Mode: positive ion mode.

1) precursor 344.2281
87.044; 3
89.060; 100 [C4H9O2+]
90.063; 3
107.071; 2
133.086; 63 [C6H13O3+]
177.112; 15 [C8H17O4+ loss of C6H17NO4]
239.149; 3
283.175; 2
327.201; 26 [C14H31O8+ loss of NH3]
328.206; 2
Identity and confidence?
heptaethylene glycol, OCCOCCOCCOCCOCCOCCOCCO; C14H30O8, [M+NH4]+. No standard was run. Class: Organooxygen compounds. Confidence 0.96. Retention time: 136 s.
Ranked candidates for C14H30O8 [M+NH4]+: heptaethylene glycol, OCCOCCOCCOCCOCCOCCOCCO, p=0.96; none of these, p=0.04

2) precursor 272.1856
58.066; 100 [C3H8N+]
70.065; 3
81.070; 8 [C6H9+ loss of C8H17NO4]
84.081; 7 [C5H10N+ loss of C9H16O4]
115.039; 5 [C5H7O3+ loss of C9H19NO]
123.117; 26 [C9H15+ loss of C5H11NO4]
124.120; 1
133.050; 1
140.143; 9 [C9H18N+ loss of C5H8O4]
272.186; 85 [C14H26NO4+ precursor]
What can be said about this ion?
The ion is C14H26NO4+. Class: Fatty Acyls. Confidence 1.00. Retention time: 134 s.

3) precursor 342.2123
59.050; 9 [C3H7O+]
70.066; 5
87.044; 100 [C4H7O2+]
89.060; 23 [C4H9O2+]
103.039; 58 [C4H7O3+]
103.075; 5 [C5H11O2+]
133.086; 7 [C6H13O3+]
175.086; 6
221.074; 26
223.090; 5
Which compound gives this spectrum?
C14H32NO8+; most likely C14H28O8 as [M+NH4]+. No structure assigned. Confidence 0.97. Retention time: 161 s.
Ranked candidates for C14H28O8 [M+NH4]+: COCCOCCOCCOCCOCCOCC(=O)OC, p=0.19; formylmethyl hexaethylene glycol, O=CCOCCOCCOCCOCCOCCOCCO, p=0.04; COC(=O)CCOCCOCCOCCOCCOCCO, p=0.04; none of these, p=0.73

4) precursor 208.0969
84.960; 3
89.060; 5
120.081; 100 [C8H10N+ loss of C3H4O3]
121.084; 4
124.038; 3
149.060; 29 [C9H9O2+ loss of C2H5NO]
153.139; 21
162.091; 14 [C10H12NO+ loss of CH2O2]
166.086; 22 [C9H12NO2+ loss of C2H2O]
184.969; 15
What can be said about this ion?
C11H13NO3, [M+H]+: N-acetylphenylalanine or an isomer (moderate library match). CC(=O)NC(Cc1ccccc1)C(=O)O. Compound class: Organic acids and derivatives > Carboxylic acids and derivatives. Retention time: 162 s.

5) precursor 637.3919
70.065; 74 [C4H8N+]
72.081; 11 [C4H10N+]
86.097; 9 [C5H12N+]
183.149; 75 [C10H19N2O+]
187.108; 19 [C8H15N2O3+]
211.144; 100 [C11H19N2O2+]
215.103; 7
310.212; 43 [C16H28N3O3+]
312.156; 10 [C14H22N3O5+]
425.239; 15 [C20H33N4O6+]
Annotation?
C31H53N6O8+; most likely C31H52N6O8 as [M+H]+. No structure assigned. Confidence 0.99. Retention time: 195 s.

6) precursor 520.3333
86.096; 2
87.044; 8 [C4H7O2+]
89.060; 100 [C4H9O2+]
90.063; 2
131.070; 3 [C6H11O3+]
133.086; 59 [C6H13O3+]
177.112; 16 [C8H17O4+]
221.139; 2 [C10H21O5+]
421.676; 2
503.308; 3 [C22H47O12+ loss of NH3]
What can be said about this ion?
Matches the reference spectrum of undecaethylene glycol. Formula C22H46O12, ion [M+NH4]+, structure OCCOCCOCCOCCOCCOCCOCCOCCOCCOCCOCCO. Class: Organooxygen compounds. Retention time: 173 s.

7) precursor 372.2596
59.050; 22 [C3H7O+]
87.044; 5 [C4H7O2+]
89.060; 100 [C4H9O2+]
101.060; 3
103.076; 15 [C5H11O2+]
133.086; 51 [C6H13O3+]
147.102; 17 [C7H15O3+]
177.112; 11 [C8H17O4+ loss of C8H21NO4]
191.128; 8 [C9H19O4+ loss of C7H19NO4]
355.232; 8 [C16H35O8+ loss of NH3]
Best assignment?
C16H38NO8+; most likely C16H34O8 as [M+NH4]+. No structure assigned. Class: Organooxygen compounds. Confidence 1.00. Retention time: 169 s.
Ranked candidates for C16H34O8 [M+NH4]+: COCCOCCOCCOCCOCCOCCOCCOC, p=0.08; CC(O)COC(C)COCCOCCOCCOCCOCCO (in silico), p=0.06; OCCCOCCOCCOCCOCCOCCOCCCO, p=0.04; none of these, p=0.82

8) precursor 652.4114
70.065; 3
87.044; 13 [C4H7O2+]
89.060; 100 [C4H9O2+]
90.063; 3
107.070; 2
131.070; 4 [C6H11O3+]
133.086; 59 [C6H13O3+]
134.089; 1
175.097; 2 [C8H15O4+]
177.112; 14 [C8H17O4+]
What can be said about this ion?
Level 3: C28H58O15 | [M+NH4]+ | HO-PEG14-OH or isomer | OCCOCCOCCOCCOCCOCCOCCOCCOCCOCCOCCOCCOCCOCCO. Retention time: 188 s.

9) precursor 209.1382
59.050; 45 [C3H7O+ loss of C6H14O4]
89.060; 100 [C4H9O2+ loss of C5H12O3]
103.075; 16 [C5H11O2+ loss of C4H10O3]
107.070; 4
133.086; 18 [C6H13O3+ loss of C3H8O2]
149.060; 11
153.139; 13
163.123; 11
181.133; 9
186.965; 7
Annotation?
C9H21O5+; most likely C9H20O5 as [M+H]+. No structure assigned. Class: Organooxygen compounds. Confidence 0.99. Retention time: 145 s.
Ranked candidates for C9H20O5 [M+H]+: COCCOCCOCCOCCO, p=0.19; 3-[2-[2-(2-hydroxyethoxy)ethoxy]ethoxy]propan-1-ol, OCCCOCCOCCOCCO (in silico), p=0.05; 2-[2-[2-(2-hydroxyethoxy)ethoxy]ethoxy]propan-1-ol, CC(CO)OCCOCCOCCO (in silico), p=0.03; none of these, p=0.73

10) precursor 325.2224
59.050; 100 [C3H7O+]
87.044; 6 [C4H7O2+]
89.060; 95 [C4H9O2+]
101.060; 7 [C5H9O2+]
103.075; 50 [C5H11O2+]
133.086; 29 [C6H13O3+ loss of C9H20O4]
147.102; 20 [C7H15O3+ loss of C8H18O4]
161.117; 4
191.128; 4
209.138; 3
What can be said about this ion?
C15H33O7+; most likely C15H32O7 as [M+H]+. No structure assigned. Class: Organooxygen compounds. Confidence 0.99. Retention time: 175 s.
Ranked candidates for C15H32O7 [M+H]+: OCCCOCCCOCCCOCCOCCOCCO (in silico), p=0.06; CCOCCOCCOCCOCCOCCOCCOC, p=0.05; COCCOCCCOCCOCCOCCOCCOC (in silico), p=0.03; none of these, p=0.86

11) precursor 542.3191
70.066; 100 [C4H8N+]
86.097; 9 [C5H12N+]
183.149; 56 [C10H19N2O+]
187.110; 8
194.225; 7
211.144; 38 [C11H19N2O2+]
231.172; 8
322.353; 6
328.225; 50
374.178; 7
Which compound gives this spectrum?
C25H44N5O8+; most likely C25H43N5O8 as [M+H]+. No structure assigned. Class: Polypeptides. Confidence 0.99. Retention time: 183 s.
Ranked candidates for C25H43N5O8 [M+H]+: CC(C)CC(NC(=O)C1CCCN1C(=O)C(NC(=O)C(N)CC(=O)O)C(C)C)C(=O)NC(C(=O)O)C(C)C (in silico), p=0.14; CCC(C)C(NC(=O)C1CCCN1C(=O)C(NC(=O)C(N)CC(=O)O)C(C)C)C(=O)NC(C(=O)O)C(C)C (in silico), p=0.06; none of these, p=0.80

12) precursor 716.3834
70.065; 100 [C4H8N+]
86.097; 60 [C5H12N+]
157.097; 23 [C7H13N2O2+]
167.082; 67 [C8H11N2O2+]
185.092; 41 [C8H13N2O3+]
199.181; 10 [C11H23N2O+]
280.166; 34 [C14H22N3O3+]
298.176; 22
383.156; 10
500.310; 11
Which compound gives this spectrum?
C31H54N7O12+; most likely C31H53N7O12 as [M+H]+. No structure assigned. Class: Polypeptides. Confidence 0.98. Retention time: 171 s.

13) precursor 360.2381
70.065; 19 [C4H8N+]
81.070; 6 [C6H9+]
102.092; 93 [C5H12NO+]
123.117; 20 [C9H15+]
138.055; 23 [C7H8NO2+]
146.117; 65 [C7H16NO2+]
159.065; 27 [C7H11O4+]
271.026; 6
294.947; 7
360.238; 100 [C18H34NO6+ precursor]
What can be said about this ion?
C18H34NO6+; most likely C18H33NO6 as [M+H]+. No structure assigned. Confidence 0.94. Retention time: 149 s.
Ranked candidates for C18H33NO6 [M+H]+: COC(=O)CCC(=O)OC1CC(C)(C)N(OCC(C)(C)O)C(C)(C)C1, p=0.04; CC(C)(O)CON1C(C)(C)CC(OC(=O)CCCC(=O)O)CC1(C)C, p=0.03; CC1(C)CC(O)CC(C)(C)N1CCOCCOC(=O)CCCC(=O)O (in silico), p=0.03; none of these, p=0.90

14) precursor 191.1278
59.050; 31 [C3H7O+ loss of C6H12O3]
75.053; 1
85.065; 2
87.044; 12 [C4H7O2+ loss of C5H12O2]
89.060; 100 [C4H9O2+ loss of C5H10O2]
103.075; 2
114.055; 3
120.081; 2
133.086; 18 [C6H13O3+ loss of C3H6O]
173.060; 1
Identity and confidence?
The ion is C9H19O4+. Confidence 1.00. Retention time: 146 s.
Ranked candidates for C9H18O4 [M+H]+: 2-[2-(2-prop-1-en-2-yloxyethoxy)ethoxy]ethanol, C=C(C)OCCOCCOCCO, p=0.14; 2,2-dimethyl-1,3,6,9-tetraoxacycloundecane, CC1(C)OCCOCCOCCO1, p=0.12; 2-methyl-1,4,7,10-tetraoxacyclododecane, CC1COCCOCCOCCO1, p=0.04; none of these, p=0.70

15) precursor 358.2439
59.050; 4 [C3H7O+]
87.044; 5 [C4H7O2+]
89.060; 100 [C4H9O2+]
103.075; 3
133.086; 61 [C6H13O3+]
147.102; 6 [C7H15O3+]
177.112; 16 [C8H17O4+ loss of C7H19NO4]
191.128; 5 [C9H19O4+ loss of C6H17NO4]
239.149; 3
341.217; 12 [C15H33O8+ loss of NH3]
Best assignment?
C15H36NO8+; most likely C15H32O8 as [M+NH4]+. No structure assigned. Class: Organooxygen compounds. Confidence 1.00. Retention time: 154 s.
Ranked candidates for C15H32O8 [M+NH4]+: COCCOCCOCCOCCOCCOCCOCCO, p=0.30; OCCCOCCOCCOCCOCCOCCOCCO, p=0.19; CC(O)COCCOCCOCCOCCOCCOCCO, p=0.17; CC(CO)OCCOCCOCCOCCOCCOCCO (in silico), p=0.03; none of these, p=0.31

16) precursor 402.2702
70.066; 3
87.044; 4
89.060; 100 [C4H9O2+]
118.876; 2
133.086; 66 [C6H13O3+]
177.112; 16 [C8H17O4+]
231.064; 2
235.154; 2
283.173; 2
385.245; 7 [C17H37O9+ loss of NH3]
What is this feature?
C17H40NO9+; most likely C17H36O9 as [M+NH4]+. No structure assigned. Class: Organooxygen compounds. Confidence 0.98. Retention time: 163 s.
Ranked candidates for C17H36O9 [M+NH4]+: COCCOCCOCCOCCOCCOCCOCCOCCO, p=0.23; OCCOCCOCCOCCCOCCOCCOCCOCCO (in silico), p=0.06; OCCOCCOCCCOCCOCCOCCOCCOCCO (in silico), p=0.03; none of these, p=0.68

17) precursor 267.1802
59.050; 73 [C3H7O+]
87.044; 5 [C4H7O2+ loss of C8H20O4]
89.060; 100 [C4H9O2+ loss of C8H18O4]
103.075; 26 [C5H11O2+ loss of C7H16O4]
107.070; 3
133.086; 24 [C6H13O3+ loss of C6H14O3]
147.102; 9 [C7H15O3+ loss of C5H12O3]
151.096; 3
209.139; 4
267.182; 2 [C12H27O6+ precursor]
What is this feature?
The ion is C12H27O6+. Class: Organooxygen compounds. Confidence 1.00. Retention time: 144 s.

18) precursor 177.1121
58.066; 7
89.060; 100 [C4H9O2+ loss of C4H8O2]
91.054; 12 [C7H7+ loss of CH10O4]
93.070; 6 [C7H9+ loss of CH8O4]
119.049; 20
124.070; 6
131.086; 9
149.096; 6
159.080; 7
172.952; 11
What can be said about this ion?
The ion is C8H17O4+. Confidence 1.00. Retention time: 158 s.

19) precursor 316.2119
62.060; 6 [C2H8NO+]
81.070; 6 [C6H9+]
84.081; 3
102.091; 100 [C5H12NO+]
103.095; 3
115.039; 4 [C5H7O3+]
123.117; 22 [C9H15+ loss of C7H15NO5]
128.107; 4
184.170; 1
316.212; 34 [C16H30NO5+ precursor]
Annotation?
C16H30NO5+; most likely C16H29NO5 as [M+H]+. No structure assigned. Class: Fatty Acyls. Confidence 0.92. Retention time: 125 s.
Ranked candidates for C16H29NO5 [M+H]+: COC(=O)CCC(=O)OCCN1C(C)(C)CC(O)CC1(C)C, p=0.11; CC1(C)CC(OC(=O)CCCC(=O)O)CC(C)(C)N1CCO (in silico), p=0.03; COC(=O)CCC(=O)OC1CC(C)(C)N(CCO)C(C)(C)C1 (in silico), p=0.03; none of these, p=0.83

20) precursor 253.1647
59.050; 16 [C3H7O+ loss of C8H18O5]
87.044; 4
89.060; 100 [C4H9O2+ loss of C7H16O4]
103.076; 6 [C5H11O2+ loss of C6H14O4]
133.086; 28 [C6H13O3+ loss of C5H12O3]
147.102; 3
151.097; 7 [C6H15O4+ loss of C5H10O2]
155.034; 2
177.112; 2
Identity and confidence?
C11H25O6+; most likely C11H24O6 as [M+H]+. No structure assigned. Class: Organooxygen compounds. Confidence 0.98. Retention time: 158 s.
Ranked candidates for C11H24O6 [M+H]+: CC(CO)OCCOCCOCCOCCO (in silico), p=0.11; none of these, p=0.89

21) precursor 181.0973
70.065; 1
122.084; 1
124.050; 1
135.092; 30 [C8H11N2+ loss of CH2O2]
136.099; 4
137.108; 1
163.087; 41 [C9H11N2O+ loss of H2O]
164.090; 1
176.980; 5
181.097; 100 [C9H13N2O2+ precursor]
Identity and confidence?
The ion is C9H13N2O2+. Confidence 1.00. Retention time: 128 s.

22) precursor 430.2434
81.070; 9 [C6H9+]
84.081; 6 [C5H10N+]
99.044; 6 [C5H7O2+]
102.092; 7 [C5H12NO+]
115.039; 11 [C5H7O3+]
123.117; 26 [C9H15+]
159.065; 25 [C7H11O4+]
216.123; 100 [C10H18NO4+]
217.126; 6
430.243; 21 [C21H36NO8+ precursor]
What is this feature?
The ion is C21H36NO8+. Class: Carboxylic acids and derivatives. Confidence 0.99. Retention time: 187 s.

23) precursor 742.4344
70.065; 78 [C4H8N+]
72.081; 9 [C4H10N+]
86.097; 11 [C5H12N+]
183.149; 69 [C10H19N2O+]
185.165; 12 [C10H21N2O+]
187.108; 15 [C8H15N2O3+]
211.144; 100 [C11H19N2O2+]
310.212; 45 [C16H28N3O3+]
312.155; 18 [C14H22N3O5+]
425.240; 17
Annotation?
C34H60N7O11+; most likely C34H59N7O11 as [M+H]+. No structure assigned. Class: Carboxylic acids and derivatives. Confidence 1.00. Retention time: 195 s.

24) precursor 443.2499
60.983; 3
70.065; 95 [C4H8N+]
86.097; 5 [C5H12N+]
187.108; 22 [C8H15N2O3+]
217.102; 4
229.134; 7 [C14H17N2O+]
229.154; 100 [C11H21N2O3+]
436.182; 4
437.894; 5
What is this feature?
C20H35N4O7+; most likely C20H34N4O7 as [M+H]+. No structure assigned. Confidence 0.98. Retention time: 158 s.
Ranked candidates for C20H34N4O7 [M+H]+: CC(C)CC(NC(=O)C1CCCN1C(=O)C(NC(=O)C(N)CC(=O)O)C(C)C)C(=O)O (in silico), p=0.07; CCC(C)C(NC(=O)C1CCCN1C(=O)C(NC(=O)C(N)CC(=O)O)C(C)C)C(=O)O (in silico), p=0.04; none of these, p=0.89

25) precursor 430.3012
59.050; 36 [C3H7O+]
70.066; 34
87.044; 9 [C4H7O2+]
89.060; 100 [C4H9O2+]
103.075; 24 [C5H11O2+]
133.086; 51 [C6H13O3+]
147.102; 26 [C7H15O3+]
191.128; 7 [C9H19O4+]
216.123; 20 [C10H18NO4+]
389.217; 5
Best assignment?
The ion is C19H44NO9+. Class: Organooxygen compounds. Confidence 0.98. Retention time: 190 s.

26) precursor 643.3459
70.065; 100 [C4H8N+]
86.097; 5 [C5H12N+]
126.055; 6 [C6H8NO2+]
127.086; 5 [C6H11N2O+]
136.076; 33 [C8H10NO+]
155.082; 16 [C7H11N2O2+]
229.155; 23 [C11H21N2O3+]
233.129; 26 [C13H17N2O2+]
261.124; 6 [C14H17N2O3+]
383.230; 7 [C18H31N4O5+]
Identity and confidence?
C32H47N6O8+; most likely C32H46N6O8 as [M+H]+. No structure assigned. Class: Polypeptides. Confidence 0.99. Retention time: 176 s.
Ranked candidates for C32H46N6O8 [M+H]+: CCC(C)C(NC(=O)C1CCCN1C(=O)CNC(=O)C1CCCN1C(=O)C1CCCN1C(=O)C(N)Cc1ccc(O)cc1)C(=O)O (in silico), p=0.09; CC(C)CC(NC(=O)C1CCCN1C(=O)CNC(=O)C1CCCN1C(=O)C1CCCN1C(=O)C(N)Cc1ccc(O)cc1)C(=O)O (in silico), p=0.07; none of these, p=0.84

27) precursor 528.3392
70.065; 74 [C4H8N+]
86.096; 30 [C5H12N+]
138.055; 10 [C7H8NO2+]
183.149; 73 [C10H19N2O+]
185.165; 12 [C10H21N2O+]
211.144; 100 [C11H19N2O2+]
213.159; 6
310.212; 46 [C16H28N3O3+]
310.244; 7
454.135; 7
What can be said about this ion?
C25H46N5O7+; most likely C25H45N5O7 as [M+H]+. No structure assigned. Class: Polypeptides. Confidence 0.98. Retention time: 196 s.

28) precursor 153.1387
72.081; 3
79.055; 3
80.050; 30 [C5H6N+ loss of C4H11N]
84.081; 12 [C5H10N+ loss of C4H7N]
86.097; 33 [C5H12N+ loss of C4H5N]
93.070; 3
111.968; 4
136.112; 100 [C9H14N+ loss of NH3]
148.978; 3
153.139; 51 [C9H17N2+ precursor]
What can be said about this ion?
The ion is C9H17N2+. Confidence 1.00. Retention time: 121 s.

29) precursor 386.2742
59.050; 51 [C3H7O+]
87.044; 5 [C4H7O2+]
89.060; 100 [C4H9O2+]
101.060; 6 [C5H9O2+]
103.075; 30 [C5H11O2+]
133.086; 38 [C6H13O3+]
147.102; 27 [C7H15O3+]
161.117; 5 [C8H17O3+]
191.128; 7 [C9H19O4+ loss of C8H21NO4]
369.247; 6 [C17H37O8+ loss of NH3]
Identity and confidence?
C17H40NO8+; most likely C17H36O8 as [M+NH4]+. No structure assigned. Class: Organooxygen compounds. Confidence 0.99. Retention time: 185 s.

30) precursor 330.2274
70.065; 3
76.076; 5 [C3H10NO+]
81.070; 9 [C6H9+]
84.081; 3
115.039; 8 [C5H7O3+]
116.107; 100 [C6H14NO+]
117.110; 3
123.117; 20 [C9H15+]
142.123; 3
330.228; 34 [C17H32NO5+ precursor]
Which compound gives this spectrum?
C17H32NO5+; most likely C17H31NO5 as [M+H]+. No structure assigned. Class: Fatty Acyls. Confidence 0.96. Retention time: 155 s.
Ranked candidates for C17H31NO5 [M+H]+: COCCN1C(C)(C)CC(OC(=O)CCCC(=O)O)CC1(C)C (in silico), p=0.09; COCCN1C(C)(C)CC(OC(=O)CCC(=O)OC)CC1(C)C (in silico), p=0.06; none of these, p=0.85

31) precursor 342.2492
59.050; 87 [C3H7O+]
87.044; 4 [C4H7O2+]
89.060; 100 [C4H9O2+]
101.060; 6 [C5H9O2+]
103.075; 61 [C5H11O2+]
133.086; 29 [C6H13O3+]
147.102; 32 [C7H15O3+ loss of C8H21NO4]
161.117; 4 [C8H17O3+ loss of C7H19NO4]
191.128; 4
325.222; 7 [C15H33O7+ loss of NH3]
Identity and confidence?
C15H36NO7+; most likely C15H32O7 as [M+NH4]+. No structure assigned. Class: Organooxygen compounds. Confidence 1.00. Retention time: 175 s.
Ranked candidates for C15H32O7 [M+NH4]+: CCOCCOCCOCCOCCOCCOCCOC, p=0.11; COCCOCCCOCCOCCOCCOCCOC (in silico), p=0.08; OCCCOCCCOCCCOCCOCCOCCO (in silico), p=0.03; none of these, p=0.78

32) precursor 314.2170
59.050; 7 [C3H7O+]
87.044; 2
89.060; 100 [C4H9O2+]
103.075; 5 [C5H11O2+]
133.086; 56 [C6H13O3+ loss of C7H19NO4]
147.101; 4 [C7H15O3+ loss of C6H17NO4]
177.112; 10
191.128; 5
195.123; 3
297.190; 16 [C13H29O7+ loss of NH3]
Best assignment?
C13H32NO7+; most likely C13H28O7 as [M+NH4]+. No structure assigned. Class: Organooxygen compounds. Confidence 1.00. Retention time: 141 s.
Ranked candidates for C13H28O7 [M+NH4]+: hexaethylene glycol monomethyl ether, COCCOCCOCCOCCOCCOCCO, p=0.30; OCCCOCCOCCOCCOCCOCCO, p=0.25; CC(O)COCCOCCOCCOCCOCCO, p=0.07; none of these, p=0.38

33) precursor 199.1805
70.066; 5 [C4H8N+ loss of C7H15NO]
72.923; 4
74.097; 100 [C4H12N+ loss of C7H11NO]
76.046; 5
85.005; 5
86.097; 40 [C5H12N+ loss of C6H11NO]
100.076; 27 [C5H10NO+ loss of C6H13N]
176.981; 37
192.976; 5
199.181; 34 [C11H23N2O+ precursor]
Which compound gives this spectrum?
The ion is C11H23N2O+. Confidence 0.98. Retention time: 112 s.

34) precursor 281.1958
57.034; 3
59.050; 100 [C3H7O+]
87.044; 2
89.060; 41 [C4H9O2+ loss of C9H20O4]
101.060; 4
103.075; 32 [C5H11O2+ loss of C8H18O4]
117.091; 3
147.102; 11 [C7H15O3+ loss of C6H14O3]
161.117; 3
281.195; 1 [C13H29O6+ precursor]
What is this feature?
The ion is C13H29O6+. Class: Organooxygen compounds. Confidence 1.00. Retention time: 165 s.

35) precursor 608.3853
70.065; 3
73.065; 1 [C4H9O+]
87.044; 11 [C4H7O2+]
89.060; 100 [C4H9O2+]
90.063; 1
117.091; 1 [C6H13O2+]
131.070; 3
133.086; 56 [C6H13O3+]
177.112; 15 [C8H17O4+]
221.139; 1 [C10H21O5+]
What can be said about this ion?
Formula C26H54O14, ion [M+NH4]+. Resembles HO-PEG13-OH (OCCOCCOCCOCCOCCOCCOCCOCCOCCOCCOCCOCCOCCO) but not peak for peak; possibly an isomer. Retention time: 184 s.

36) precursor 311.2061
59.050; 40 [C3H7O+]
87.044; 5 [C4H7O2+]
89.060; 100 [C4H9O2+]
101.060; 4
103.075; 19 [C5H11O2+]
107.070; 3
133.086; 36 [C6H13O3+ loss of C8H18O4]
147.102; 14 [C7H15O3+ loss of C7H16O4]
177.112; 2
191.128; 3
Annotation?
C14H31O7+; most likely C14H30O7 as [M+H]+. No structure assigned. Class: Organooxygen compounds. Confidence 0.99. Retention time: 159 s.
Ranked candidates for C14H30O7 [M+H]+: CC(O)COC(C)COCCOCCOCCOCCO (in silico), p=0.08; CC(CO)OCC(C)OCCOCCOCCOCCO (in silico), p=0.07; CC(O)COCCOCCOCCOCCOCC(C)O (in silico), p=0.03; none of these, p=0.82

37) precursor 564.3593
70.065; 3
87.044; 11 [C4H7O2+]
89.060; 100 [C4H9O2+]
107.070; 1
131.071; 4 [C6H11O3+]
133.086; 57 [C6H13O3+]
134.090; 1
175.096; 1 [C8H15O4+]
177.112; 14 [C8H17O4+]
221.140; 2
Identity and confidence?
Formula C24H50O13, ion [M+NH4]+. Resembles dodecaethylene glycol (OCCOCCOCCOCCOCCOCCOCCOCCOCCOCCOCCOCCO) but not peak for peak; possibly an isomer. Belongs to Organic oxygen compounds > Organooxygen compounds. Retention time: 179 s.

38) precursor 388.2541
70.065; 3
87.044; 4
89.060; 100 [C4H9O2+]
90.063; 3
133.086; 60 [C6H13O3+]
134.089; 2
177.112; 16 [C8H17O4+]
221.138; 3
283.175; 3
371.228; 15 [C16H35O9+ loss of NH3]
What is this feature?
Octaethylene glycol, OCCOCCOCCOCCOCCOCCOCCOCCO; C16H34O9, [M+NH4]+. No standard was run. Class: Organooxygen compounds. Confidence 0.90. Retention time: 149 s.
Ranked candidates for C16H34O9 [M+NH4]+: Octaethylene glycol, OCCOCCOCCOCCOCCOCCOCCOCCO, p=0.90; none of these, p=0.10

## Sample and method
Organism: Homo sapiens
MS platform: Q Exactive
Study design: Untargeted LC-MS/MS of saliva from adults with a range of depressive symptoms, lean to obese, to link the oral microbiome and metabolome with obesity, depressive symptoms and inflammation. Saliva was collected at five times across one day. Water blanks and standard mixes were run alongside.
Time: 16:00 h
Material: saliva
Extract: 80% methanol
Dataset: SEED - Saliva Dataset
